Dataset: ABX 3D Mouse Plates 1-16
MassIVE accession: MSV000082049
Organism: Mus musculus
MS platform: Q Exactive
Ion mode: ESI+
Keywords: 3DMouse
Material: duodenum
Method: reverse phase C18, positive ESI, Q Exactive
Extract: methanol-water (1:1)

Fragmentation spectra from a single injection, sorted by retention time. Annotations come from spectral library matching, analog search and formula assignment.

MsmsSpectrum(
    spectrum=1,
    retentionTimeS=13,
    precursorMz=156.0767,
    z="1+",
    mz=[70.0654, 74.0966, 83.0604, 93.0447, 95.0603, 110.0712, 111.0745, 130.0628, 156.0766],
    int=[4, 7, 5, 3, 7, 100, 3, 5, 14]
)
[M+H]+, C6H9N3O2, NC(Cc1c[nH]cn1)C(=O)O, histidine [level 2].
Fragment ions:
  83.0604: C4H7N2+ from *Cc1c[nH]cn1
  93.0447: C5H5N2+ (loss of CH5NO2)
  95.0603: C5H7N2+ (loss of CH3NO2)
  110.0712: C5H8N3+ histidine immonium
  156.0766: C6H10N3O2+ precursor

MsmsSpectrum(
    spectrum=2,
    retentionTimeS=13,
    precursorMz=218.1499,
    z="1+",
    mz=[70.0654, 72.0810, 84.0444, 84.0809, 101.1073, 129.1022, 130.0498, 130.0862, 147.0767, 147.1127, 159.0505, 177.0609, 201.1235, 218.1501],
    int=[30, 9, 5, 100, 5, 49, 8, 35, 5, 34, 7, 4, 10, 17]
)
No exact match. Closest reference: Lys-C4:0, CCCC(=O)NC(CCCCN)C(=O)O ([M+H]+ 217.1547), shifted by +0.9952 (+N -CH). Formula C9H19N3O3, [M+H]+. Treat the relationship as a lead only.
Fragment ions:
  70.0654: C4H8N+
  72.0810: C4H10N+
  84.0809: C5H10N+
  101.1073: C5H13N2+
  130.0862: C6H12NO2+ (loss of C3H8N2O)
  147.1127: C6H15N2O2+ (loss of C3H5NO)
  201.1235: C9H17N2O3+ (loss of NH3)
  218.1501: C9H20N3O3+ precursor

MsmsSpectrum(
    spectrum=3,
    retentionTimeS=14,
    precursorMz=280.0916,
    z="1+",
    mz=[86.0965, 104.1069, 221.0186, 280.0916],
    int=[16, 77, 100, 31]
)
Glycero-3-phosphocholine, C[N+](C)(C)CCOP(=O)([O-])OCC(O)CO; C8H20NO6P, [M+Na]+. No standard was run. Estimated probability 0.98.
Fragment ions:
  86.0965: C5H12N+
  104.1069: C5H14NO+ choline
  221.0186: C5H11NaO6P+ from *CCOP(=O)([O-])OCC(O)CO
  280.0916: C8H20NNaO6P+ precursor
Candidates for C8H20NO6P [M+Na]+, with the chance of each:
  Glycero-3-phosphocholine, C[N+](C)(C)CCOP(=O)([O-])OCC(O)CO, p=0.98
  not listed, p=0.02

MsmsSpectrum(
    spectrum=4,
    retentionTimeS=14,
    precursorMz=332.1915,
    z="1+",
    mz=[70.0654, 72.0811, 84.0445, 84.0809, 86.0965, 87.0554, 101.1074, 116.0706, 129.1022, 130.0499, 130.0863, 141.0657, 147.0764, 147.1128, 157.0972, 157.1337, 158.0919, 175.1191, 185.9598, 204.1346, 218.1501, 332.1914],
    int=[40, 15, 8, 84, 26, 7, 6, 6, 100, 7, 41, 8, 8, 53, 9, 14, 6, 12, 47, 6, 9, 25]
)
Likely formula C13H25N5O5 ([M+H]+, ion C13H26N5O5+). Class: Polypeptides. Estimated probability 0.99.
Fragment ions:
  70.0654: C4H8N+
  72.0811: C4H10N+
  84.0445: C4H6NO+
  84.0809: C5H10N+
  86.0965: C5H12N+
  87.0554: C3H7N2O+
  101.1074: C5H13N2+
  116.0706: C5H10NO2+
  130.0499: C5H8NO3+
  130.0863: C6H12NO2+
  141.0657: C6H9N2O2+
  147.0764: C5H11N2O3+
  147.1128: C6H15N2O2+
  157.0972: C7H13N2O2+
  157.1337: C8H17N2O+
  158.0919: C6H12N3O2+
  175.1191: C6H15N4O2+
  204.1346: C8H18N3O3+
  218.1501: C9H20N3O3+
  332.1914: C13H26N5O5+ precursor
Candidates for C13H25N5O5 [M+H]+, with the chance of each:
  Gly-Gln-Lys, NCCCCC(NC(=O)C(CCC(N)=O)NC(=O)CN)C(=O)O, p=0.15
  not listed, p=0.85

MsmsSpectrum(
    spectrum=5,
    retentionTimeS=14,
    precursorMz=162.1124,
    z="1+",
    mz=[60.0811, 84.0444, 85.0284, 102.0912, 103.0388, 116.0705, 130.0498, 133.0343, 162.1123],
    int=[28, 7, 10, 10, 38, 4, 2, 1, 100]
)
The ion is C7H16NO3+. Estimated probability 1.00.
Fragment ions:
  60.0811: C3H10N+
  84.0444: C4H6NO+ (loss of C3H10O2)
  85.0284: C4H5O2+ (loss of C3H11NO)
  102.0912: C5H12NO+ (loss of C2H4O2)
  103.0388: C4H7O3+ (loss of C3H9N)
  116.0705: C5H10NO2+ (loss of C2H6O)
  162.1123: C7H16NO3+ precursor

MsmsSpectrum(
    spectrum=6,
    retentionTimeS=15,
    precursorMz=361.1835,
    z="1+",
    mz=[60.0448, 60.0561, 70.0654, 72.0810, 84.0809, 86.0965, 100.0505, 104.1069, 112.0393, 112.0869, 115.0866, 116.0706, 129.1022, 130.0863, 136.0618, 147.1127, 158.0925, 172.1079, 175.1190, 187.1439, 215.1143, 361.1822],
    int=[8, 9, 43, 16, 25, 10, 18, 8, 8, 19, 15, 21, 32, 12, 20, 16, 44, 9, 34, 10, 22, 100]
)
Likely formula C13H24N6O6 ([M+H]+, ion C13H25N6O6+). Estimated probability 0.97.
Fragment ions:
  60.0448: C2H6NO+
  70.0654: C4H8N+
  72.0810: C4H10N+
  84.0809: C5H10N+
  86.0965: C5H12N+
  100.0505: C3H6N3O+
  104.1069: C5H14NO+
  112.0393: C5H6NO2+
  112.0869: C5H10N3+
  115.0866: C5H11N2O+
  116.0706: C5H10NO2+
  130.0863: C6H12NO2+
  136.0618: C5H6N5+
  147.1127: C6H15N2O2+
  158.0925: C6H12N3O2+
  172.1079: C7H14N3O2+
  175.1190: C6H15N4O2+
  187.1439: C9H19N2O2+
  215.1143: C8H15N4O3+
  361.1822: C13H25N6O6+ precursor

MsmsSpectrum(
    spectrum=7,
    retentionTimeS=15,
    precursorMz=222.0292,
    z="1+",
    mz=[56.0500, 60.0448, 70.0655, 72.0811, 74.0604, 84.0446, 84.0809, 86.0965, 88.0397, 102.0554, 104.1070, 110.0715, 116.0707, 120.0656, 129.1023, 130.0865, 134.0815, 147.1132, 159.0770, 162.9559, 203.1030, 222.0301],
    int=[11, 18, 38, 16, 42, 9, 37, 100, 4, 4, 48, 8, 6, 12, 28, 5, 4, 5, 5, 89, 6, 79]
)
Phosphocholine, C[N+](C)(C)CCOP(=O)([O-])O; C5H14NO4P, [M+K]+. No standard was run. Estimated probability 0.95.
Fragment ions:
  56.0500: C3H6N+
  60.0448: C2H6NO+
  70.0655: C4H8N+
  72.0811: C4H10N+
  74.0604: C3H8NO+
  84.0446: C4H6NO+
  84.0809: C5H10N+
  86.0965: C5H12N+
  104.1070: C5H14NO+ choline
  162.9559: C2H5KO4P+ (loss of C3H9N)
  222.0301: C5H14KNO4P+ precursor
Candidates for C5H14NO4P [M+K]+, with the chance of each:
  Phosphocholine, C[N+](C)(C)CCOP(=O)([O-])O, p=0.95
  not listed, p=0.05

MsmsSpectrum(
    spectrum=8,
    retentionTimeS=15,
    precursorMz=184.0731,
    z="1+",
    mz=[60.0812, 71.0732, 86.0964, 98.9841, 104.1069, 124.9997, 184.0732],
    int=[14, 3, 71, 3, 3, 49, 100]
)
The ion is C5H15NO4P+. Estimated probability 1.00.
Fragment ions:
  60.0812: C3H10N+
  86.0964: C5H12N+ (loss of H3PO4)
  98.9841: H4O4P+ (loss of C5H11N)
  124.9997: C2H6O4P+ (loss of C3H9N)
  184.0732: C5H15NO4P+ precursor
Candidates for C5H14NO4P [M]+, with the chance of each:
  Phosphocholine, C[N+](C)(C)CCOP(=O)([O-])O, p=0.48
  not listed, p=0.52

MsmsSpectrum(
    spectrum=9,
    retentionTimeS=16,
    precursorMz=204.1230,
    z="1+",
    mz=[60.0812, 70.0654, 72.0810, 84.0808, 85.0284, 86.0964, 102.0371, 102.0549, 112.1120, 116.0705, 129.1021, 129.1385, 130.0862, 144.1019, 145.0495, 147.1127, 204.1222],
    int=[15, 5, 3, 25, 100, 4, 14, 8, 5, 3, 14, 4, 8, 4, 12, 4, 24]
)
The ion is C9H18NO4+. Estimated probability 1.00.
Fragment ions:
  60.0812: C3H10N+
  70.0654: C4H8N+
  84.0808: C5H10N+
  85.0284: C4H5O2+
  102.0549: C4H8NO2+
  112.1120: C7H14N+ (loss of C2H4O4)
  130.0862: C6H12NO2+ (loss of C3H6O2)
  145.0495: C6H9O4+ (loss of C3H9N)
  204.1222: C9H18NO4+ precursor

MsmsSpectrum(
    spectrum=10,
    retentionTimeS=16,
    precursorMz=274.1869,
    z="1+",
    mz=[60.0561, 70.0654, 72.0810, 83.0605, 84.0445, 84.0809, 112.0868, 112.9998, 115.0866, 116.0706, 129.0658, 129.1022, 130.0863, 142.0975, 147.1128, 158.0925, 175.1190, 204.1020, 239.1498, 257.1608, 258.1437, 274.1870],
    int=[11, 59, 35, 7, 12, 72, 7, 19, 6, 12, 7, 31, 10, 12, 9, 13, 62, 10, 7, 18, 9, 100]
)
Likely formula C11H23N5O3 ([M+H]+, ion C11H24N5O3+). Estimated probability 0.95.
Fragment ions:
  70.0654: C4H8N+
  72.0810: C4H10N+
  83.0605: C4H7N2+
  84.0445: C4H6NO+
  84.0809: C5H10N+
  112.0868: C5H10N3+
  115.0866: C5H11N2O+
  116.0706: C5H10NO2+
  129.0658: C5H9N2O2+
  130.0863: C6H12NO2+
  142.0975: C6H12N3O+
  147.1128: C6H15N2O2+
  158.0925: C6H12N3O2+
  175.1190: C6H15N4O2+ (loss of C5H9NO)
  239.1498: C11H19N4O2+ (loss of H2O + NH3)
  257.1608: C11H21N4O3+ (loss of NH3)
  274.1870: C11H24N5O3+ precursor
Candidates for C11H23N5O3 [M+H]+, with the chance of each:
  Arg-Val, CC(C)C(NC(=O)C(N)CCCNC(=N)N)C(=O)O, p=0.06
  Valylarginine, CC(C)C(N)C(=O)NC(CCCNC(=N)N)C(=O)O, p=0.04
  not listed, p=0.90

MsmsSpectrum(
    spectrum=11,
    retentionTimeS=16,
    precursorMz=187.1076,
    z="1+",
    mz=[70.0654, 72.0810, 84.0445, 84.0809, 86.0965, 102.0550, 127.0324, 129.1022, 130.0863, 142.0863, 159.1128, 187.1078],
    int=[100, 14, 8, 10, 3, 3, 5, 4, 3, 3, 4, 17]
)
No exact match. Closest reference: H-Pro-Val-OH, CC(C)C(NC(=O)C1CCCN1)C(=O)O ([M+H]+ 215.1390), shifted by -28.0313 (-C2H4). Formula C8H14N2O3, [M+H]+. The scaffold is a hypothesis.
Fragment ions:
  70.0654: C4H8N+
  72.0810: C4H10N+
  84.0445: C4H6NO+
  84.0809: C5H10N+
  86.0965: C5H12N+
  102.0550: C4H8NO2+ (loss of C4H7NO)
  130.0863: C6H12NO2+ (loss of C2H3NO)
  159.1128: C7H15N2O2+ (loss of CO)
  187.1078: C8H15N2O3+ precursor

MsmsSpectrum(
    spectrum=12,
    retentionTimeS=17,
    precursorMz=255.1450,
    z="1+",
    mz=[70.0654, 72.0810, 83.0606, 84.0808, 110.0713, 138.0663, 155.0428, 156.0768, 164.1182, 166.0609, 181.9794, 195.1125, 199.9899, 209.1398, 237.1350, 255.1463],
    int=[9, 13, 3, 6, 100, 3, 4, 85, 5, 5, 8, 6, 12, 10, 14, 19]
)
Likely formula C11H18N4O3 ([M+H]+, ion C11H19N4O3+). Estimated probability 1.00.
Fragment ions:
  70.0654: C4H8N+
  72.0810: C4H10N+
  84.0808: C5H10N+
  110.0713: C5H8N3+
  156.0768: C6H10N3O2+ (loss of C5H9NO)
  164.1182: C9H14N3+ (loss of C2H5NO3)
  166.0609: C7H8N3O2+ (loss of C4H11NO)
  195.1125: C10H15N2O2+ (loss of CH4N2O)
  209.1398: C10H17N4O+ (loss of CH2O2)
  237.1350: C11H17N4O2+ (loss of H2O)
  255.1463: C11H19N4O3+ precursor
Candidates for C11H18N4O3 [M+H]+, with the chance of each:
  valylhistidine, CC(C)C(N)C(=O)NC(Cc1cnc[nH]1)C(=O)O, p=0.30
  not listed, p=0.70

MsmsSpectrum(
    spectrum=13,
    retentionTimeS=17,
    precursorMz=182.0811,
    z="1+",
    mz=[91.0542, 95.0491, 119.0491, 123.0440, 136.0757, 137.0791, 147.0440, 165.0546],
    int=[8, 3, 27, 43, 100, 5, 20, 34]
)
[M+H]+ of Tyrosine (C9H11NO3); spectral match. c1cc(CC(N)C(=O)O)ccc1O Regioisomers cannot be ruled out by MS2.
Fragment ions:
  91.0542: C7H7+ (loss of C2H5NO3)
  95.0491: C6H7O+ (loss of C3H5NO2)
  119.0491: C8H7O+ (loss of CH5NO2)
  123.0440: C7H7O2+ (loss of C2H5NO)
  136.0757: C8H10NO+ (loss of CH2O2)
  147.0440: C9H7O2+ (loss of H2O + NH3)
  165.0546: C9H9O3+ (loss of NH3)

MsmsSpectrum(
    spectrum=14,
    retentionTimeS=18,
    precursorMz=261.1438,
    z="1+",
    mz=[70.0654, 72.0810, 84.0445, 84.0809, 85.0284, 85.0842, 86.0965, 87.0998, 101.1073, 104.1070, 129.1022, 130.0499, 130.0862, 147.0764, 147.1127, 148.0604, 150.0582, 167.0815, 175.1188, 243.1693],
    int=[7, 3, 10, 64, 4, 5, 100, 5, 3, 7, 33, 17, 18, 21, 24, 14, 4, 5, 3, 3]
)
Tentative: Leu-Glu (C11H20N2O5, [M+H]+), CC(C)CC(N)C(=O)NC(CCC(=O)O)C(=O)O, or a close isomer.
Fragment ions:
  70.0654: C4H8N+
  72.0810: C4H10N+
  84.0445: C4H6NO+
  84.0809: C5H10N+
  85.0284: C4H5O2+
  86.0965: C5H12N+
  130.0499: C5H8NO3+
  130.0862: C6H12NO2+
  147.0764: C5H11N2O3+
  147.1127: C6H15N2O2+
  148.0604: C5H10NO4+

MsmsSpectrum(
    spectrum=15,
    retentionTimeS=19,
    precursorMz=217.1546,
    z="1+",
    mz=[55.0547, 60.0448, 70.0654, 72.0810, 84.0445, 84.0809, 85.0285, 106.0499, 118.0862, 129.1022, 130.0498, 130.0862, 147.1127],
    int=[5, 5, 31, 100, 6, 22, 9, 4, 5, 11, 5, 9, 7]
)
Likely formula C10H20N2O3 ([M+H]+, ion C10H21N2O3+). Estimated probability 0.99.
Fragment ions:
  55.0547: C4H7+
  60.0448: C2H6NO+
  70.0654: C4H8N+
  72.0810: C4H10N+
  84.0445: C4H6NO+
  84.0809: C5H10N+
  85.0285: C4H5O2+
  118.0862: C5H12NO2+ (loss of C5H9NO)
  130.0498: C5H8NO3+ (loss of C5H13N)
  130.0862: C6H12NO2+ (loss of C4H9NO)
  147.1127: C6H15N2O2+ (loss of C4H6O)
Candidates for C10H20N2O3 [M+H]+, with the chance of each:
  Valylvaline, CC(C)C(N)C(=O)NC(C(=O)O)C(C)C, p=0.18
  2-(2-aminopentanoylamino)-3-methylbutanoic acid, CCCC(N)C(=O)NC(C(=O)O)C(C)C, p=0.04
  not listed, p=0.78

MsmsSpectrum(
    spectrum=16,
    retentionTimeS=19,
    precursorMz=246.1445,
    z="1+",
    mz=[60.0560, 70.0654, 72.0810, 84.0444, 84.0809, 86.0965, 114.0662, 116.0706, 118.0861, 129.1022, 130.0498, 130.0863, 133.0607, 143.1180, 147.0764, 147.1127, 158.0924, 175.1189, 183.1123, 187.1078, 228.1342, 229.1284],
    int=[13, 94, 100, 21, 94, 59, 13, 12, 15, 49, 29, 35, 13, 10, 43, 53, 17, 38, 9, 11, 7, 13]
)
Likely formula C10H19N3O4 ([M+H]+, ion C10H20N3O4+). Class: Carboxylic acids and derivatives. Estimated probability 0.98.
Fragment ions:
  70.0654: C4H8N+
  72.0810: C4H10N+
  84.0444: C4H6NO+
  84.0809: C5H10N+
  86.0965: C5H12N+
  114.0662: C4H8N3O+
  116.0706: C5H10NO2+
  118.0861: C5H12NO2+
  130.0498: C5H8NO3+
  130.0863: C6H12NO2+
  133.0607: C4H9N2O3+
  143.1180: C7H15N2O+
  147.0764: C5H11N2O3+ (loss of C5H9NO)
  147.1127: C6H15N2O2+ (loss of C4H5NO2)
  158.0924: C6H12N3O2+ (loss of C4H8O2)
  183.1123: C9H15N2O2+ (loss of CH5NO2)
  187.1078: C8H15N2O3+ (loss of C2H5NO)
  228.1342: C10H18N3O3+ (loss of H2O)

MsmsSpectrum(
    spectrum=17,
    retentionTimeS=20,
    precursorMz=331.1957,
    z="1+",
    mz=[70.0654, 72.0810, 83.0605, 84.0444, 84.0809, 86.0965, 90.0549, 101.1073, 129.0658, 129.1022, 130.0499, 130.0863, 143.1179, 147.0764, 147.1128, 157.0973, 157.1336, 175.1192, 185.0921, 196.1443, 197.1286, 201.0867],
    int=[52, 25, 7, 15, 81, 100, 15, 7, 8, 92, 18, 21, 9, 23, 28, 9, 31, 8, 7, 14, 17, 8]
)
Likely formula C14H26N4O5 ([M+H]+, ion C14H27N4O5+). Estimated probability 0.96.
Fragment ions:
  70.0654: C4H8N+
  72.0810: C4H10N+
  83.0605: C4H7N2+
  84.0444: C4H6NO+
  84.0809: C5H10N+
  86.0965: C5H12N+
  90.0549: C3H8NO2+
  101.1073: C5H13N2+
  129.0658: C5H9N2O2+
  130.0499: C5H8NO3+
  130.0863: C6H12NO2+
  143.1179: C7H15N2O+
  147.0764: C5H11N2O3+
  147.1128: C6H15N2O2+
  157.0973: C7H13N2O2+
  157.1336: C8H17N2O+
  175.1192: C6H15N4O2+
  185.0921: C8H13N2O3+
  196.1443: C10H18N3O+
  197.1286: C10H17N2O2+
  201.0867: C8H13N2O4+
Candidates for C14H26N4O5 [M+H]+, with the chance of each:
  Ala-Leu-Gln, CC(C)CC(NC(=O)C(C)N)C(=O)NC(CCC(N)=O)C(=O)O, p=0.10
  Ile-Ala-Gln, CCC(C)C(N)C(=O)NC(C)C(=O)NC(CCC(N)=O)C(=O)O, p=0.06
  Leu-Ala-Gln, CC(C)CC(N)C(=O)NC(C)C(=O)NC(CCC(N)=O)C(=O)O, p=0.05
  Ala-Ile-Gln, CCC(C)C(NC(=O)C(C)N)C(=O)NC(CCC(N)=O)C(=O)O, p=0.05
  not listed, p=0.74

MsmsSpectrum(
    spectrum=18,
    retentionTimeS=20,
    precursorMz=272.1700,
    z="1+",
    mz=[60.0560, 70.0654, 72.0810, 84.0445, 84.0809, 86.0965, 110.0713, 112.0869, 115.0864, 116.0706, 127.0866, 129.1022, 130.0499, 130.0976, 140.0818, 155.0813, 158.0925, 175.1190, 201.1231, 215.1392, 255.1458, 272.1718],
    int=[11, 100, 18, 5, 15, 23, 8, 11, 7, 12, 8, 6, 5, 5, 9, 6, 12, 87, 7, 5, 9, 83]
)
Likely formula C11H21N5O3 ([M+H]+, ion C11H22N5O3+). Estimated probability 0.95.
Fragment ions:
  70.0654: C4H8N+
  72.0810: C4H10N+
  84.0445: C4H6NO+
  84.0809: C5H10N+
  86.0965: C5H12N+
  110.0713: C5H8N3+
  112.0869: C5H10N3+
  115.0864: C5H11N2O+
  116.0706: C5H10NO2+
  127.0866: C6H11N2O+
  130.0499: C5H8NO3+
  130.0976: C5H12N3O+
  140.0818: C6H10N3O+
  155.0813: C7H11N2O2+
  158.0925: C6H12N3O2+
  175.1190: C6H15N4O2+ (loss of C5H7NO)
  201.1231: C9H17N2O3+ (loss of C2H5N3)
  215.1392: C10H19N2O3+ (loss of CH3N3)
  255.1458: C11H19N4O3+ (loss of NH3)
  272.1718: C11H22N5O3+ precursor

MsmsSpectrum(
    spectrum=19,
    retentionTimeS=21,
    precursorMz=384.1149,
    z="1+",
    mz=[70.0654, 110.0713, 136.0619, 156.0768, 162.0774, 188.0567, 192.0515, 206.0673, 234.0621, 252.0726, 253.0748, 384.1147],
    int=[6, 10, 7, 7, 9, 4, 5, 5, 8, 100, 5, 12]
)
Putatively S-N6-succinyladenosine (C14H17N5O8, [M+H]+): O=C(O)CC(Nc1ncnc2c1ncn2C1OC(CO)C(O)C1O)C(=O)O Regioisomers cannot be ruled out by MS2.
Fragment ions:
  136.0619: C5H6N5+ protonated adenine
  162.0774: C7H8N5+
  188.0567: C8H6N5O+
  192.0515: C7H6N5O2+
  206.0673: C8H8N5O2+
  234.0621: C9H8N5O3+
  252.0726: C9H10N5O4+ from *n1cnc2c(NC(CC(=O)O)C(=O)O)ncnc21
  384.1147: C14H18N5O8+ precursor

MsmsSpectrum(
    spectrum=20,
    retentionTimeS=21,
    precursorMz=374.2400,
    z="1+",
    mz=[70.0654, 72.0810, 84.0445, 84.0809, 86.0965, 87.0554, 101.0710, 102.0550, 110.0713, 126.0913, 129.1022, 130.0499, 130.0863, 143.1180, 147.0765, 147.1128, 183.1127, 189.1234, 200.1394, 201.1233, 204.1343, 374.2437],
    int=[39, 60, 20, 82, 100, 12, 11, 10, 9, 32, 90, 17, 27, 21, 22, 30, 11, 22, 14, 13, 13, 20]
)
Best ion formula, uncertain: C16H32N5O5+. Estimated probability 0.72.
Fragment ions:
  70.0654: C4H8N+
  72.0810: C4H10N+
  84.0445: C4H6NO+
  84.0809: C5H10N+
  86.0965: C5H12N+
  87.0554: C3H7N2O+
  101.0710: C4H9N2O+
  102.0550: C4H8NO2+
  110.0713: C5H8N3+
  126.0913: C7H12NO+
  130.0499: C5H8NO3+
  130.0863: C6H12NO2+
  143.1180: C7H15N2O+
  147.0765: C5H11N2O3+
  147.1128: C6H15N2O2+
  183.1127: C9H15N2O2+
  189.1234: C8H17N2O3+
  200.1394: C9H18N3O2+
  201.1233: C9H17N2O3+
  204.1343: C8H18N3O3+
  374.2437: C16H32N5O5+ precursor

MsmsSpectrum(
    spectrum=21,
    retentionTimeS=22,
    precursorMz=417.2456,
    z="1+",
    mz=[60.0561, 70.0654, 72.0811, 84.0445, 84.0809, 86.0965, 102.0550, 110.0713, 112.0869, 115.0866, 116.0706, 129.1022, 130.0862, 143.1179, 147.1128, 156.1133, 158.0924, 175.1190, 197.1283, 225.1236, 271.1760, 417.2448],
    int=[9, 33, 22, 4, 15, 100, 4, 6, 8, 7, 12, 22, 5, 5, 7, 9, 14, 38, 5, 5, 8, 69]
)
Likely formula C17H32N6O6 ([M+H]+, ion C17H33N6O6+). Estimated probability 0.97.
Fragment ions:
  70.0654: C4H8N+
  72.0811: C4H10N+
  84.0809: C5H10N+
  86.0965: C5H12N+
  102.0550: C4H8NO2+
  110.0713: C5H8N3+
  112.0869: C5H10N3+
  115.0866: C5H11N2O+
  116.0706: C5H10NO2+
  130.0862: C6H12NO2+
  143.1179: C7H15N2O+
  147.1128: C6H15N2O2+
  156.1133: C7H14N3O+
  158.0924: C6H12N3O2+
  175.1190: C6H15N4O2+
  197.1283: C10H17N2O2+
  225.1236: C11H17N2O3+
  271.1760: C12H23N4O3+
  417.2448: C17H33N6O6+ precursor

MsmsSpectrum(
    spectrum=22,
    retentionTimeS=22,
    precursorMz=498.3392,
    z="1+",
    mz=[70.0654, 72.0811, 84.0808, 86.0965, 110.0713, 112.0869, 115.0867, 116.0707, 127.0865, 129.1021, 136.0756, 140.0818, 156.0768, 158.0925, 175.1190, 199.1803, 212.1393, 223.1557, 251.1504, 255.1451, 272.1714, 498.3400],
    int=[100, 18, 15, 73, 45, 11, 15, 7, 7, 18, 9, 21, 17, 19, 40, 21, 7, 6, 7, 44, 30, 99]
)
The ion is C23H44N7O5+. Estimated probability 1.00.
Fragment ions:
  70.0654: C4H8N+
  72.0811: C4H10N+
  84.0808: C5H10N+
  86.0965: C5H12N+
  110.0713: C5H8N3+
  112.0869: C5H10N3+
  115.0867: C5H11N2O+
  116.0707: C5H10NO2+
  127.0865: C6H11N2O+
  136.0756: C8H10NO+
  140.0818: C6H10N3O+
  156.0768: C6H10N3O2+
  158.0925: C6H12N3O2+
  175.1190: C6H15N4O2+
  199.1803: C11H23N2O+
  212.1393: C10H18N3O2+
  223.1557: C11H19N4O+
  251.1504: C12H19N4O2+
  255.1451: C11H19N4O3+
  272.1714: C11H22N5O3+
  498.3400: C23H44N7O5+ precursor

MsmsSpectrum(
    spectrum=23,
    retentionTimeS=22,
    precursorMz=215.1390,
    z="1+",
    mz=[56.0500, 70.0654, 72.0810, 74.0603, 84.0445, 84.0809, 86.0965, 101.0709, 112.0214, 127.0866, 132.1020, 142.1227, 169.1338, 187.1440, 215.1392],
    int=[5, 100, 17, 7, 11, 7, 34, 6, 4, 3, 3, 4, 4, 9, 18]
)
Likely formula C10H18N2O3 ([M+H]+, ion C10H19N2O3+). Estimated probability 0.91.
Fragment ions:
  56.0500: C3H6N+
  70.0654: C4H8N+
  72.0810: C4H10N+
  74.0603: C3H8NO+
  84.0445: C4H6NO+
  84.0809: C5H10N+
  86.0965: C5H12N+
  101.0709: C4H9N2O+
  169.1338: C9H17N2O+ (loss of CH2O2)
  187.1440: C9H19N2O2+ (loss of CO)
  215.1392: C10H19N2O3+ precursor
Candidates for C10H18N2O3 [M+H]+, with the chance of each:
  H-Pro-Val-OH, CC(C)C(NC(=O)C1CCCN1)C(=O)O, p=0.11
  not listed, p=0.89

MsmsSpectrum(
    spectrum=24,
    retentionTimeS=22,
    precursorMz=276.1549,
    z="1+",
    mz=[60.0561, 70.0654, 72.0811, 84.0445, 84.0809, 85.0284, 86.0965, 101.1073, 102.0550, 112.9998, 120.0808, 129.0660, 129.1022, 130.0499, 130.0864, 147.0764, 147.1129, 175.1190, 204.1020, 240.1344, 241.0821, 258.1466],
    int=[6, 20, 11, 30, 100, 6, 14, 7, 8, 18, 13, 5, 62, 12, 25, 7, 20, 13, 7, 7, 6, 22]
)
Likely formula C11H21N3O5 ([M+H]+, ion C11H22N3O5+). Class: Carboxylic acids and derivatives. Estimated probability 0.98.
Fragment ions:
  70.0654: C4H8N+
  72.0811: C4H10N+
  84.0445: C4H6NO+
  84.0809: C5H10N+
  85.0284: C4H5O2+
  86.0965: C5H12N+
  101.1073: C5H13N2+
  102.0550: C4H8NO2+
  120.0808: C8H10N+
  129.0660: C5H9N2O2+
  130.0499: C5H8NO3+
  130.0864: C6H12NO2+
  147.0764: C5H11N2O3+
  147.1129: C6H15N2O2+
  240.1344: C11H18N3O3+ (loss of 2 H2O)
Candidates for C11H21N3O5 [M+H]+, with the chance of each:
  H-Glu-Lys-OH, NCCCCC(NC(=O)C(N)CCC(=O)O)C(=O)O, p=0.44
  gamma-Glutamyllysine, NCCCCC(NC(=O)CCC(N)C(=O)O)C(=O)O, p=0.20
  lysylglutamic acid, NCCCCC(N)C(=O)NC(CCC(=O)O)C(=O)O, p=0.11
  not listed, p=0.25

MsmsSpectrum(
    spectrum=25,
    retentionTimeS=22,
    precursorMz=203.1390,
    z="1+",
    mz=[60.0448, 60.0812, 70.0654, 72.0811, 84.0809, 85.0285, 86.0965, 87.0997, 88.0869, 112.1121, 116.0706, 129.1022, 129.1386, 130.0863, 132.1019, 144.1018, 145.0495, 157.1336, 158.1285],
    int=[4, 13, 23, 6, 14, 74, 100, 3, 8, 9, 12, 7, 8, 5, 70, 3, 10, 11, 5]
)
Likely formula C9H18N2O3 ([M+H]+, ion C9H19N2O3+). Estimated probability 0.94.
Fragment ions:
  60.0812: C3H10N+
  70.0654: C4H8N+
  72.0811: C4H10N+
  84.0809: C5H10N+
  85.0285: C4H5O2+
  86.0965: C5H12N+
  112.1121: C7H14N+ (loss of C2H5NO3)
  116.0706: C5H10NO2+ (loss of C4H9NO)
  129.1386: C7H17N2+ (loss of C2H2O3)
  130.0863: C6H12NO2+ (loss of C3H7NO)
  132.1019: C6H14NO2+ (loss of C3H5NO)
  157.1336: C8H17N2O+ (loss of CH2O2)
Candidates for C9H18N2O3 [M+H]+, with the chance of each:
  Ala-Ile, CCC(C)C(NC(=O)C(C)N)C(=O)O, p=0.13
  Ala-Leu, CC(C)CC(NC(=O)C(C)N)C(=O)O, p=0.04
  not listed, p=0.83
